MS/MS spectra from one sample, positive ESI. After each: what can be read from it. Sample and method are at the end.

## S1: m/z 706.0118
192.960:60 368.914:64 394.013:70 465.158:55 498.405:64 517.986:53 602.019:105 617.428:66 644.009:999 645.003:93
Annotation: Formula only (level 4): C19H21BrFN5O18, [M+H]+. Observed at 1.3 min.

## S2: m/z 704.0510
245.069:110 393.975:210 496.941:100 522.019:110 533.015:100 556.499:104 602.015:160 620.816:100 644.013:999[C15H16F2N3O23+ (C3H5F lost)] 645.006:107[C17H16F3O23+ (CH5N3 lost)]
Annotation: Formula C18H20F3N3O23 ([M+H]+), rings plus double bonds: 9. No structure assigned. Observed at 2.0 min.

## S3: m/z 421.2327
79.913:9 146.985:47[C4H4O4P+] 203.049:32 221.059:39 321.145:104[C12H27NaO6P+] 322.152:20 340.704:8 419.205:11 419.392:10 421.234:999[C18H39NaO7P+ (precursor)]
Annotation: Ion C18H39NaO7P+, likely [M+Na]+ of C18H39O7P; structure open. Class: Organic phosphoric acids and derivatives. Observed at 6.0 min.
Possible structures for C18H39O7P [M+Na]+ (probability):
  Tri(butoxyethyl)phosphate, CCCCOCCOP(=O)(OCCOCCCC)OCCOCCCC: 16%
  something else: 84%

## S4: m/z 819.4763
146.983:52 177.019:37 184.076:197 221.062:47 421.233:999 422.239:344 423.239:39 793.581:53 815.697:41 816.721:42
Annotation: Composition C36H78NaO14P2+; not identified further. Observed at 6.0 min.

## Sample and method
Instrument: impact
Sample metadata: method: C18 reverse phase, ESI positive, Maxis Impact HD; run type: blank
Study: Malawi Legume Study
Repository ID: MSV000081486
